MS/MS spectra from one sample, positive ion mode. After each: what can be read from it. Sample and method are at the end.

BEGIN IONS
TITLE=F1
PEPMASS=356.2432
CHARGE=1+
153.1268 100 C10H17O+
85.0285 99 C4H5O2+
356.2442 77 precursor
135.1165 33 C10H15+
121.0652 32 C8H9O+
144.1010 27 C7H14NO2+
137.1307 21
151.1109 19 C10H15O+
93.0691 18 C7H9+
165.0912 18 C10H13O2+ (loss of C9H21NO3)
END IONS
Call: Lipid: CAR 12:2;O (C19H33NO5, [M+H]+). The places of the oxygens and of any double bond are not determined. It comes off at 231 s.

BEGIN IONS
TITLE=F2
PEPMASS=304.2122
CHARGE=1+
85.0286 100 C4H5O2+
304.2122 37 precursor
144.1020 18 C7H14NO2+ (loss of C8H16O3)
145.0497 10 C6H9O4+ (loss of C9H21NO)
125.0955 7 C8H13O+ (loss of C7H17NO4)
227.1280 6 C12H19O4+ (loss of C3H11NO)
103.0399 4 C4H7O3+
245.1391 4 C12H21O5+ (loss of C3H9N)
86.0329 4
END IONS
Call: Lipid: CAR 8:0;O (C15H29NO5, [M+H]+). It comes off at 189 s.

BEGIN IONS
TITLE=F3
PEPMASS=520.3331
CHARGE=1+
133.0858 100 C6H13O3+
89.0594 71 C4H9O2+
177.1123 34 C8H17O4+
345.1902 24
281.1472 18
503.3044 16 C22H47O12+ (loss of NH3)
267.1220 8
346.1995 7
90.0630 7
197.0839 6
END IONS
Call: Tentative: undecaethylene glycol (C22H46O12, [M+NH4]+), OCCOCCOCCOCCOCCOCCOCCOCCOCCOCCOCCO, or a close isomer. It comes off at 191 s.

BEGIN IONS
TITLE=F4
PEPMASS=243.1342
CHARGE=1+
130.0501 100 C5H8NO3+ (loss of C6H11NO)
84.0451 45 C4H6NO+ (loss of C7H13NO3)
105.0340 38 C7H5O+ (loss of C4H14N2O3)
85.0282 36 C4H5O2+ (loss of C7H14N2O2)
106.0362 34
95.0484 7 C6H7O+ (loss of C5H12N2O3)
77.0384 7 C6H5+ (loss of C5H14N2O4)
101.0673 6
198.0495 6
147.0751 5
END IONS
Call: Likely formula C11H18N2O4 ([M+H]+, ion C11H19N2O4+). Class: Carboxylic acids and derivatives. Estimated probability 0.93. It comes off at 89 s.
Structure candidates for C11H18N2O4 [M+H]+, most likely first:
- 5-amino-2-(hex-2-enoylamino)-5-oxopentanoic acid, CCCC=CC(=O)NC(CCC(N)=O)C(=O)O (in silico) (19%)
- not listed (81%)

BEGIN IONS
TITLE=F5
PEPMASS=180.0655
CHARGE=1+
105.0341 100 C7H5O+ (loss of C2H5NO2)
77.0390 27 C6H5+ (loss of C3H5NO3)
95.0493 19 C6H7O+ (loss of C3H3NO2)
106.0375 8
END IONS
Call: Ion formula C9H10NO3+; adduct and structure open. Estimated probability 1.00. It comes off at 82 s.

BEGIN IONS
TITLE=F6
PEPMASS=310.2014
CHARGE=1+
85.0285 100 C4H5O2+
147.0804 20 C10H11O+ (loss of C7H17NO3)
144.1019 12 C7H14NO2+ (loss of C10H14O2)
123.1165 12 C9H15+ (loss of C8H13NO4)
165.0914 10 C10H13O2+ (loss of C7H15NO2)
81.0698 10 C6H9+
310.2009 9 precursor
157.0497 9 C7H9O4+ (loss of C10H19N)
86.0322 6
105.0693 5 C8H9+
END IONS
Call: [M+H]+ of CAR 10:3, C17H27NO4 (rule-based lipid annotation). It comes off at 233 s.

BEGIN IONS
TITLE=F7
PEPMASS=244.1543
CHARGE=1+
85.0282 100 C4H5O2+ (loss of C8H17NO2)
130.0493 35 C5H8NO3+ (loss of C7H14O)
84.0445 28 C4H6NO+ (loss of C8H16O3)
146.0595 21 C9H8NO+ (loss of C3H14O3)
144.0809 13 C10H10N+ (loss of C2H12O4)
131.0533 10
185.0816 9 C9H13O4+ (loss of C3H9N)
118.0653 9 C8H8N+ (loss of C4H14O4)
105.0352 8
147.0714 8
END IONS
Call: Ion formula C12H22NO4+; adduct and structure open. Class: Fatty Acyls. Estimated probability 1.00. It comes off at 79 s.

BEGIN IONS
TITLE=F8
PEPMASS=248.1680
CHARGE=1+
135.1168 100 C10H15+ (loss of C2H11NO2S)
153.1275 51 C10H17O+ (loss of C2H9NOS)
107.0856 46 C8H11+ (loss of C4H15NO2S)
97.0657 36 C6H9O+ (loss of C6H17NOS)
93.0699 35 C7H9+ (loss of C5H17NO2S)
69.0700 30 C5H9+ (loss of C7H17NO2S)
95.0860 26 C7H11+ (loss of C5H15NO2S)
109.1015 22 C8H13+ (loss of C4H13NO2S)
111.0797 18 C7H11O+ (loss of C5H15NOS)
83.0857 17 C6H11+ (loss of C6H15NO2S)
END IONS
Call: Ion formula C12H26NO2S+; adduct and structure open. Another ion of the same compound would help confirm this. Estimated probability 0.93. It comes off at 260 s.

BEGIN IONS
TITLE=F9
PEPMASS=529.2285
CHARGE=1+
130.0497 100 C5H8NO3+
265.1181 49 C13H17N2O4+
147.0764 19 C5H11N2O3+
136.0753 15 C8H10NO+
129.0658 13 C5H9N2O2+
248.0919 10 C13H14NO4+
266.1216 8
247.1075 7 C13H15N2O3+
131.0527 6
287.1007 6
END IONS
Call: Ion formula C26H33N4O8+; adduct and structure open. Class: Carboxylic acids and derivatives. Estimated probability 1.00. It comes off at 99 s.
Structure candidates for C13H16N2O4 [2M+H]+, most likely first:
- Phenylacetylglutamine, NC(=O)CCC(NC(=O)Cc1ccccc1)C(=O)O (30%)
- not listed (70%)

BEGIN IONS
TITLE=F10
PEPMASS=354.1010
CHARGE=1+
189.0547 100 C11H9O3+ (loss of C5H11NO3S)
274.1438 67 C16H20NO3+ (loss of SO3)
161.0595 22 C10H9O2+ (loss of C6H11NO4S)
190.0588 12
275.1486 12
123.0432 10 C7H7O2+
152.1062 10 C9H14NO+
147.0434 9 C9H7O2+
171.0440 8 C11H7O2+ (loss of C5H13NO4S)
151.0982 8
END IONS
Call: Likely formula C16H19NO6S ([M+H]+, ion C16H20NO6S+). Estimated probability 0.99. It comes off at 238 s.
Structure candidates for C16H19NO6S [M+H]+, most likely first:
- O=C(C=CC=Cc1ccc(O)c(OS(=O)(=O)O)c1)N1CCCCC1 (in silico) (8%)
- O=C(C=CC=Cc1ccc(OS(=O)(=O)O)c(O)c1)N1CCCCC1 (in silico) (7%)
- not listed (85%)

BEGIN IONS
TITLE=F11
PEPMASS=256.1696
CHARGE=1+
167.0854 100 C13H11+ (loss of C4H11NO)
165.0699 21
152.0618 20 C12H8+•
168.0888 13
166.0763 11
END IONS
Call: Ion formula C17H22NO+; adduct and structure open. Class: Benzene and substituted derivatives. Estimated probability 1.00. It comes off at 243 s.

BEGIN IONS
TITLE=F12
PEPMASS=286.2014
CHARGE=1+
85.0286 100 C4H5O2+
286.2013 18 precursor
144.1019 12 C7H14NO2+ (loss of C8H14O2)
227.1281 12 C12H19O4+ (loss of C3H9N)
86.0319 4
END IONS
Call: Ion formula C15H28NO4+; adduct and structure open. Class: Fatty Acyls. Estimated probability 1.00. It comes off at 216 s.

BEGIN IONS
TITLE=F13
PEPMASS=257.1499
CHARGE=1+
130.0496 100 C5H8NO3+ (loss of C7H13NO)
84.0445 47 C4H6NO+ (loss of C8H15NO3)
147.0763 13 C5H11N2O3+ (loss of C7H10O)
111.0800 8 C7H11O+ (loss of C5H10N2O3)
83.0852 7 C6H11+ (loss of C6H10N2O4)
129.0659 6 C5H9N2O2+ (loss of C7H12O2)
131.0523 5
END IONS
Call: Likely formula C12H20N2O4 ([M+H]+, ion C12H21N2O4+). Class: Carboxylic acids and derivatives. Estimated probability 0.73. It comes off at 174 s.
Structure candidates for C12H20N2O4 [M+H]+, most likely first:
- N(2)-[(2E)-3-methylhex-2-enoyl]-glutamine, CCCC(C)=CC(=O)NC(CCC(N)=O)C(=O)O (17%)
- 5-amino-2-(hept-2-enoylamino)-5-oxopentanoic acid, CCCCC=CC(=O)NC(CCC(N)=O)C(=O)O (in silico) (6%)
- not listed (77%)

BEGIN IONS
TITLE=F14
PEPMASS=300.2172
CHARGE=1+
85.0285 100 C4H5O2+
300.2176 17 precursor
139.1117 15 C9H15O+ (loss of C7H15NO3)
144.1019 13 C7H14NO2+ (loss of C9H16O2)
241.1438 13 C13H21O4+ (loss of C3H9N)
111.1168 8 C8H15+ (loss of C8H15NO4)
86.0319 5
69.0704 5 C5H9+
END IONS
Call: [M+H]+ of CAR 9:1, C16H29NO4 (rule-based lipid annotation). It comes off at 236 s.

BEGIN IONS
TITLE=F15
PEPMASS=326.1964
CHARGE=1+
183.1019 100 C10H15O3+ (loss of C7H13NO2)
165.0909 95 C10H13O2+ (loss of C7H15NO3)
85.0285 66 C4H5O2+
267.1231 17 C14H19O5+ (loss of C3H9N)
326.1962 11 precursor
184.1047 11
166.0941 9
144.1012 9 C7H14NO2+ (loss of C10H14O3)
END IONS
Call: Level 3: CAR 10:3;O | C17H27NO5 | [M+H]+. The places of the oxygens and of any double bond are not determined. It comes off at 252 s.

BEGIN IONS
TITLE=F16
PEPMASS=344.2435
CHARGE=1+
85.0286 100 C4H5O2+
135.1166 84 C10H15+
344.2440 66 precursor
107.0854 62 C8H11+
153.1266 56 C10H17O+ (loss of C8H17NO4)
141.0188 47 C6H5O4+
93.0694 31 C7H9+
95.0858 23 C7H11+
123.1163 19 C9H15+
144.1007 17
END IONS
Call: Level 3: CAR 11:1;O | C18H33NO5 | [M+H]+. It comes off at 207 s.

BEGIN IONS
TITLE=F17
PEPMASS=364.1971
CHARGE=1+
135.1163 100 C10H15+
107.0855 68 C8H11+
153.1279 50 C10H17O+
141.0185 48 C6H5O4+
93.0701 31 C7H9+
95.0846 18 C7H11+
113.0228 14
136.1196 13
159.1169 12
159.0288 12 C6H7O5+
END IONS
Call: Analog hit: 2-(hydroxymethyl)-6-[4-(hydroxymethyl)-1-propan-2-ylcyclohex-3-en-1-yl]oxyoxane-3,4,5-triol | CC(C)C1(OC2OC(CO)C(O)C(O)C2O)CC=C(CO)CC1 | [M+NH4]+ | delta +13.9793 | +O -H2. Ion C16H30NO8+, neutral C16H26O8. The formula is firmer than the structure. It comes off at 208 s.

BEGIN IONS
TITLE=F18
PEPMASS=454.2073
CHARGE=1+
278.1749 100 C16H24NO3+ (loss of C6H8O6)
279.1781 17
86.0965 13 C5H12N+
141.0185 6 C6H5O4+
END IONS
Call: Likely formula C22H31NO9 ([M+H]+, ion C22H32NO9+). Class: Organooxygen compounds. Estimated probability 0.99. It comes off at 228 s.
Structure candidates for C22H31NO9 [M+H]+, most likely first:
- O=C(O)C1OC(Oc2cc(CCCCC(=O)N3CCCCC3)ccc2O)C(O)C(O)C1O (in silico) (12%)
- O=C(O)C1OC(Oc2ccc(CCCCC(=O)N3CCCCC3)cc2O)C(O)C(O)C1O (in silico) (10%)
- not listed (78%)

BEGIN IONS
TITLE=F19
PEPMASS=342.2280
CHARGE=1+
85.0287 100 C4H5O2+
342.2277 76 precursor
145.1015 37 C11H13+ (loss of C7H19NO5)
121.1018 34 C9H13+
95.0850 32 C7H11+
144.1012 27 C7H14NO2+ (loss of C11H18O3)
135.1170 27 C10H15+
163.1133 19
139.1122 18 C9H15O+
93.0694 16 C7H9+
END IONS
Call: Fragments are those of a acylcarnitine. Mass fits CAR 11:2;O, C18H31NO5, as [M+H]+. It comes off at 204 s.

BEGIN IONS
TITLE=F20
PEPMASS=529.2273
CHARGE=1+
130.0498 100 C5H8NO3+
265.1186 56 C13H17N2O4+
147.0762 18 C5H11N2O3+
287.1007 14 C12H17NO7+•
136.0752 13 C8H10NO+
129.0652 13 C5H9N2O2+
248.0907 10
266.1215 9
131.0541 7
247.1071 5 C13H15N2O3+
END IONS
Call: Ion formula C26H33N4O8+; adduct and structure open. Class: Carboxylic acids and derivatives. Estimated probability 1.00. It comes off at 70 s.

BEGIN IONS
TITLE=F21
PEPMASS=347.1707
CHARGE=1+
135.1168 100 C10H15+
107.0857 82 C8H11+
141.0178 47 C6H5O4+
153.1275 41 C10H17O+ (loss of C6H10O7)
93.0698 27 C7H9+
95.0859 18 C7H11+
136.1196 11
108.0897 8
154.1311 7
95.0134 7 C5H3O2+
END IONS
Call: Likely formula C16H26O8 ([M+H]+, ion C16H27O8+). Estimated probability 0.86. It comes off at 208 s.

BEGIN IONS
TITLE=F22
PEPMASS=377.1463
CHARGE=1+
243.0886 100 C14H13NO3+•
377.1470 29 precursor
244.0949 19
216.0767 18 C11H10N3O2+ (loss of C6H11NO4)
172.0874 12 C10H10N3+
121.1033 9
167.1055 8
154.0515 8
200.0861 8
165.0886 7
END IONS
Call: Best structure, with high confidence: Riboflavin, Cc1cc2nc3c(=O)[nH]c(=O)nc-3n(CC(O)C(O)C(O)CO)c2cc1C (C17H20N4O6, [M+H]+). Class: Pteridines and derivatives. Estimated probability 0.92. It comes off at 167 s.
Structure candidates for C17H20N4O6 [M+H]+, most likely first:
- Riboflavin, Cc1cc2nc3c(=O)[nH]c(=O)nc-3n(CC(O)C(O)C(O)CO)c2cc1C (92%)
- not listed (8%)

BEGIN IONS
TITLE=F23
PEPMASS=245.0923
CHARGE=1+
170.0597 100 C11H8NO+ (loss of C2H5NO2)
115.0545 21 C9H7+ (loss of C4H6N2O3)
142.0648 15 C10H8N+ (loss of C3H5NO3)
171.0629 9
END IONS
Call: Likely formula C13H12N2O3 ([M+H]+, ion C13H13N2O3+). Class: Carboxylic acids and derivatives. Estimated probability 1.00. It comes off at 196 s.
Structure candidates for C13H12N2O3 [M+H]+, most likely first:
- Indolyl-3-acryloylglycine, O=C(O)CNC(=O)C=Cc1c[nH]c2ccccc12 (30%)
- 2-[3-(1H-indol-2-yl)prop-2-enoylamino]acetic acid, O=C(O)CNC(=O)C=Cc1cc2ccccc2[nH]1 (18%)
- not listed (52%)

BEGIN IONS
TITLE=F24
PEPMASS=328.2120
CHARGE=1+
125.0957 100 C8H13O+
85.0287 53 C4H5O2+
328.2107 30 precursor
189.1278 27
161.1313 25
167.1067 24 C10H15O2+ (loss of C7H15NO3)
159.1178 23
147.1159 21 C11H15+ (loss of C6H15NO5)
144.1004 19
105.0693 19 C8H9+
END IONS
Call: Lipid: CAR 10:2;O (C17H29NO5, [M+H]+). The places of the oxygens and of any double bond are not determined. It comes off at 222 s.

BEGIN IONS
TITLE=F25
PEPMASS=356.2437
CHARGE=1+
135.1165 100 C10H15+
356.2439 76 precursor
107.0852 23 C8H11+
93.0691 22 C7H9+
153.1287 22
144.1015 21 C7H14NO2+
97.0636 13
109.1011 12 C8H13+
85.0290 12 C4H5O2+
121.0642 12 C8H9O+
END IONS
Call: Ion formula C19H34NO5+; adduct and structure open. Estimated probability 0.99. It comes off at 256 s.

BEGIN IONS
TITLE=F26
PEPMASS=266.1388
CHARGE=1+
85.0285 100 C4H5O2+ (loss of C10H15NO2)
105.0339 25 C7H5O+ (loss of C7H15NO3)
84.0445 15 C4H6NO+ (loss of C10H14O3)
144.1029 13
86.0314 9
266.1412 6 precursor
207.0658 5 C11H11O4+ (loss of C3H9N)
158.0592 5
175.0882 4
END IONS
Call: Ion formula C14H20NO4+; adduct and structure open. Class: Benzene and substituted derivatives. Estimated probability 1.00. It comes off at 127 s.
Structure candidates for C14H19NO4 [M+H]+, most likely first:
- Benzoyl-carnitine, C[N+](C)(C)CC(CC(=O)[O-])OC(=O)c1ccccc1 (30%)
- not listed (70%)

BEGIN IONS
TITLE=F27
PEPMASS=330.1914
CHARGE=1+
123.0807 100 C8H11O+
151.0759 65 C9H11O2+ (loss of C7H17NO4)
330.1901 44 precursor
85.0287 43 C4H5O2+
144.1017 20 C7H14NO2+ (loss of C9H14O4)
95.0865 18 C7H11+
169.0860 15 C9H13O3+ (loss of C7H15NO3)
225.1114 13 C12H17O4+ (loss of C4H11NO2)
105.0705 10 C8H9+
81.0717 10
END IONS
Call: [M+H]+ of CAR 9:2;O2, C16H27NO6 (rule-based lipid annotation). It comes off at 158 s.

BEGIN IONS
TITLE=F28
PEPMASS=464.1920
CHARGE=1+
288.1597 100 C17H22NO3+ (loss of C6H8O6)
203.0704 75 C12H11O3+
289.1625 21
137.0598 12 C8H9O2+
204.0741 10
175.0744 4 C11H11O2+
END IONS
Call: Likely formula C23H29NO9 ([M+H]+, ion C23H30NO9+). Estimated probability 0.97. It comes off at 238 s.
Structure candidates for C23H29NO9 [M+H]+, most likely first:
- COc1cc(C=CC=CC(=O)N2CCCCC2)ccc1OC1OC(C(=O)O)C(O)C(O)C1O (in silico) (21%)
- COc1ccc(C=CC=CC(=O)N2CCCCC2)cc1OC1OC(C(=O)O)C(O)C(O)C1O (in silico) (3%)
- not listed (76%)

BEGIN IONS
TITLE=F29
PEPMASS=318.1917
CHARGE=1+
85.0288 100 C4H5O2+
157.0856 74 C8H13O3+ (loss of C7H15NO3)
318.1919 55 precursor
139.0748 43 C8H11O2+ (loss of C7H17NO4)
175.0954 23
111.0815 18
144.1018 14 C7H14NO2+ (loss of C8H14O4)
241.1091 13
83.0863 12 C6H11+
259.1172 12 C12H19O6+ (loss of C3H9N)
END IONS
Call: Level 3: CAR 8:1;O2 | C15H27NO6 | [M+H]+. It comes off at 150 s.

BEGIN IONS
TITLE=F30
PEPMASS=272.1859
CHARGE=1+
85.0285 100 C4H5O2+ (loss of C10H21NO2)
213.1129 29 C11H17O4+ (loss of C3H9N)
272.1860 27 precursor
144.1029 9 C7H14NO2+ (loss of C7H12O2)
83.0856 8 C6H11+ (loss of C8H15NO4)
129.0904 6 C7H13O2+ (loss of C7H13NO2)
86.0324 4
END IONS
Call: CAR 7:1, C14H25NO4, [M+H]+; acylcarnitine by its class-specific fragments. It comes off at 178 s.

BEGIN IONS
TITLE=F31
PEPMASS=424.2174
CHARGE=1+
149.1332 100 C11H17+
167.1426 27 C11H19O+
135.1161 24 C10H15+
195.1394 19
113.0955 18 C7H13O+
233.1530 18 C15H21O2+ (loss of C3H13NO8)
141.0193 17
177.1284 15
137.0596 10 C8H9O2+
150.1354 10
END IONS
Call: Likely formula C18H30O10 ([M+NH4]+, ion C18H34NO10+). Estimated probability 0.96. It comes off at 214 s.

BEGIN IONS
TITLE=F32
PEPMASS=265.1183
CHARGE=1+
130.0497 100 C5H8NO3+ (piece *C(CCC(N)=O)C(=O)O)
84.0446 44 C4H6NO+ (loss of C9H11NO3)
91.0543 43 C7H7+ benzyl/tropylium
136.0757 14 C8H10NO+ (piece *NC(=O)Cc1ccccc1)
147.0761 6 C5H11N2O3+ (piece *NC(CCC(N)=O)C(=O)O)
131.0527 5
129.0661 5 C5H9N2O2+ (loss of C8H8O2)
END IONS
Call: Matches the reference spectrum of Phenylacetylglutamine. Formula C13H16N2O4, ion [M+H]+, structure c1ccccc1CC(=O)NC(CCC(N)=O)C(=O)O. It comes off at 104 s.

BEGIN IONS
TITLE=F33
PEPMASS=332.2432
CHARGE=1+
85.0285 100 C4H5O2+
332.2437 41 precursor
144.1024 20 C7H14NO2+ (loss of C10H20O3)
145.0498 9 C6H9O4+ (loss of C11H25NO)
153.1278 8 C10H17O+ (loss of C7H17NO4)
255.1582 8 C14H23O4+ (loss of C3H11NO)
135.1185 6
86.0317 6
149.0581 6
273.1709 4
END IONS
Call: [M+H]+ of CAR 10:0;O, C17H33NO5 (rule-based lipid annotation). It comes off at 247 s.

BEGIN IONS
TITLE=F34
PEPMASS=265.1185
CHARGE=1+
130.0497 100 C5H8NO3+ (piece *C(CCC(N)=O)C(=O)O)
84.0445 50 C4H6NO+ (loss of C9H11NO3)
91.0543 46 C7H7+ benzyl/tropylium
136.0754 13 C8H10NO+ (piece *NC(=O)Cc1ccccc1)
147.0761 6 C5H11N2O3+ (piece *NC(CCC(N)=O)C(=O)O)
131.0530 6
129.0660 5 C5H9N2O2+ (loss of C8H8O2)
END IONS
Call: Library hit: Phenylacetylglutamine; C13H16N2O4; [M+H]+; NC(=O)CCC(NC(=O)Cc1ccccc1)C(=O)O. Compound class: Organic acids and derivatives > Carboxylic acids and derivatives. It comes off at 66 s.

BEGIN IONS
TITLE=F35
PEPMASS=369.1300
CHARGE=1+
130.0648 100 C9H8N+
176.0708 56 C10H10NO2+ (loss of C6H11NO6)
131.0686 12
177.0730 6
END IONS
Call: Likely formula C16H17NO8 ([M+NH4]+, ion C16H21N2O8+). Estimated probability 0.99. It comes off at 166 s.
Structure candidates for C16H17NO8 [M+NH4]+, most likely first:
- O=C(O)Cc1cn(C2OC(C(=O)O)C(O)C(O)C2O)c2ccccc12 (in silico) (13%)
- Indolylacetylglucuronide, O=C(Cc1c[nH]c2ccccc12)OC1OC(C(=O)O)C(O)C(O)C1O (5%)
- not listed (82%)

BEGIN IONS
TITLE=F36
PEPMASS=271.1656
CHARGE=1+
130.0498 100 C5H8NO3+ (loss of C8H15NO)
84.0447 52 C4H6NO+ (loss of C9H17NO3)
147.0767 12 C5H11N2O3+ (loss of C8H12O)
125.0964 8 C8H13O+ (loss of C5H10N2O3)
129.0660 8 C5H9N2O2+ (loss of C8H14O2)
83.0602 6 C4H7N2+ (loss of C9H16O4)
85.0292 6 C4H5O2+ (loss of C9H18N2O2)
131.0530 6
97.1014 5 C7H13+ (loss of C6H10N2O4)
142.1219 5 C8H16NO+ (loss of C5H7NO3)
END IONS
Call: Likely formula C13H22N2O4 ([M+H]+, ion C13H23N2O4+). Estimated probability 0.94. It comes off at 205 s.

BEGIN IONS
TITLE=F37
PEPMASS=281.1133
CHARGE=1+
170.0450 100 C7H8NO4+ (loss of C6H9NO)
107.0492 77 C7H7O+ (loss of C6H10N2O4)
124.0868 61
108.0447 42 C6H6NO+ (loss of C7H11NO4)
204.0437 35
114.0544 30 C5H8NO2+ (loss of C8H9NO3)
92.0490 29 C6H6N+ (loss of C7H11NO5)
84.0443 26 C4H6NO+ (loss of C9H11NO4)
156.0113 24
105.0444 23 C6H5N2+ (loss of C7H12O5)
END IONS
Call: Likely formula C13H16N2O5 ([M+H]+, ion C13H17N2O5+). Estimated probability 0.92. It comes off at 151 s.
Structure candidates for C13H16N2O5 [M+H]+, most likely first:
- 5-amino-5-oxo-2-[(2-phenoxyacetyl)amino]pentanoic acid, NC(=O)CCC(NC(=O)COc1ccccc1)C(=O)O (in silico) (22%)
- not listed (78%)

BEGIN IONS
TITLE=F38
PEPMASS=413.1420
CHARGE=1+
136.0618 100 C5H6N5+ protonated adenine
162.0409 58 C6H4N5O+
281.0996 33 C10H13N6O4+ (piece *n1cnc2c(NC(=O)NC(C(=O)O)C(C)O)ncnc21)
137.0632 8
163.0424 7
END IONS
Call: [M+H]+, C15H20N6O8, CC(O)C(NC(=O)Nc1ncnc2c1ncn2C1OC(CO)C(O)C1O)C(=O)O, N6-Threonylcarbamoyladenosine [level 2]. It comes off at 130 s.

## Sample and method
Organism: Homo sapiens
Instrument: maXis
Treatment: flash freeze
Material: urine
Dataset: Urine Storage Study 5.16.22
Tags: Human, Urine, Metabolomics, Storage Study
Accession: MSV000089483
